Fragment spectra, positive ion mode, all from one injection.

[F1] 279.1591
159.117:53.1 "C12H15+"
173.133:48.4 "C13H17+"
187.112:44.0 "C13H15O+ (C3H8O3 lost)"
201.127:74.7 "C14H17O+ (C2H6O3 lost)"
205.122:43.7 "C13H17O2+ (C3H6O2 lost)"
219.138:90.2 "C14H19O2+ (C2H4O2 lost)"
233.154:64.5 "C15H21O2+ (CH2O2 lost)"
247.133:75.6 "C15H19O3+ (CH4O lost)"
261.149:75.4 "C16H21O3+ (H2O lost)"
279.159:100.0 "C16H23O4+ (precursor)"
-> Ion C16H23O4+, likely [M+H]+ of C16H22O4; structure open. Elutes at 480 s.

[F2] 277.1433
171.117:27.5 "C13H15+"
189.127:26.3 "C13H17O+ (C3H4O3 lost)"
199.112:37.8 "C14H15O+ (C2H6O3 lost)"
203.107:35.4 "C13H15O2+ (C3H6O2 lost)"
217.087:31.6 "C13H13O3+ (C3H8O lost)"
217.122:78.5 "C14H17O2+ (C2H4O2 lost)"
231.138:39.8 "C15H19O2+ (CH2O2 lost)"
245.117:69.3 "C15H17O3+ (CH4O lost)"
259.133:40.1 "C16H19O3+ (H2O lost)"
277.144:100.0 "C16H21O4+ (precursor)"
-> Ion formula C16H21O4+; adduct and structure open. Elutes at 480 s.

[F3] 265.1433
145.101:46.2
159.117:55.9 "C12H15+"
173.133:39.5 "C13H17+ (C2H4O4 lost)"
187.112:51.7 "C13H15O+ (C2H6O3 lost)"
191.107:41.8 "C12H15O2+ (C3H6O2 lost)"
205.122:88.9 "C13H17O2+ (C2H4O2 lost)"
219.138:75.6 "C14H19O2+ (CH2O2 lost)"
233.117:56.0 "C14H17O3+ (CH4O lost)"
247.133:72.4 "C15H19O3+ (H2O lost)"
265.144:100.0 "C15H21O4+ (precursor)"
-> Ion formula C15H21O4+; adduct and structure open. Elutes at 479 s.

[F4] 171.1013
79.055:21.1 "C6H7+ (C3H8O3 lost)"
81.071:46.8 "C6H9+ (C3H6O3 lost)"
83.086:5.0 "C6H11+ (C3H4O3 lost)"
85.065:75.2 "C5H9O+ (C4H6O2 lost)"
93.070:2.1
111.081:3.0
113.096:100.0 "C7H13O+ (C2H2O2 lost)"
143.070:7.5 "C7H11O3+ (C2H4 lost)"
171.102:6.5 "C9H15O3+ (precursor)"
-> Ion formula C9H15O3+; adduct and structure open. Elutes at 480 s.

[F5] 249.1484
119.086:21.9 "C9H11+"
161.096:23.2 "C11H13O+ (C4H8O2 lost)"
171.080:29.3 "C12H11O+ (C3H10O2 lost)"
175.075:27.1 "C11H11O2+ (C4H10O lost)"
175.112:31.4 "C12H15O+ (C3H6O2 lost)"
189.091:28.3 "C12H13O2+ (C3H8O lost)"
189.127:35.2 "C13H17O+ (C2H4O2 lost)"
203.143:46.4 "C14H19O+ (CH2O2 lost)"
231.138:57.0 "C15H19O2+ (H2O lost)"
249.149:100.0 "C15H21O3+ (precursor)"
-> Ion formula C15H21O3+; adduct and structure open. Elutes at 479 s.

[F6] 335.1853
229.123:32.2 "C15H17O2+"
243.138:34.0 "C16H19O2+ (C3H8O3 lost)"
257.154:59.6 "C17H21O2+ (C2H6O3 lost)"
271.170:36.1 "C18H23O2+ (CH2O2 + H2O lost)"
275.165:45.8 "C17H23O3+ (C2H4O2 lost)"
285.149:38.1 "C18H21O3+ (CH6O2 lost)"
289.180:45.8 "C18H25O3+ (CH2O2 lost)"
303.160:54.2 "C18H23O4+ (CH4O lost)"
317.175:69.7 "C19H25O4+ (H2O lost)"
335.185:100.0 "C19H27O5+ (precursor)"
-> Ion formula C19H27O5+; adduct and structure open. Elutes at 479 s.

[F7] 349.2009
161.096:43.5 "C11H13O+"
229.122:52.9 "C15H17O2+"
243.138:50.0 "C16H19O2+"
271.133:49.7 "C17H19O3+ (C3H10O2 lost)"
271.170:55.4 "C18H23O2+ (C2H6O3 lost)"
285.185:56.1 "C19H25O2+ (CH2O2 + H2O lost)"
303.196:48.8 "C19H27O3+ (CH2O2 lost)"
313.180:43.1 "C20H25O3+ (2 H2O lost)"
331.191:83.0 "C20H27O4+ (H2O lost)"
349.201:100.0 "C20H29O5+ (precursor)"
-> Ion C20H29O5+, likely [M+H]+ of C20H28O5; structure open. Elutes at 479 s.

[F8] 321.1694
187.112:29.2 "C13H15O+"
201.127:33.3 "C14H17O+"
229.122:31.5 "C15H17O2+ (C3H8O3 lost)"
243.138:50.7 "C16H19O2+ (C2H6O3 lost)"
257.154:27.3 "C17H21O2+ (CH2O2 + H2O lost)"
261.149:43.4 "C16H21O3+ (C2H4O2 lost)"
275.165:30.7 "C17H23O3+ (CH2O2 lost)"
289.145:43.3
303.159:55.0 "C18H23O4+ (H2O lost)"
321.169:100.0 "C18H25O5+ (precursor)"
-> Ion C18H25O5+, likely [M+H]+ of C18H24O5; structure open. Elutes at 478 s.

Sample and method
Source given for the study: environmental samples
Instrument: Q Exactive
Preparation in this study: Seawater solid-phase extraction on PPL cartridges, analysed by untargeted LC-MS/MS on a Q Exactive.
Material: coastal sea water DOM
Extract: PPL solid-phase extraction
Study: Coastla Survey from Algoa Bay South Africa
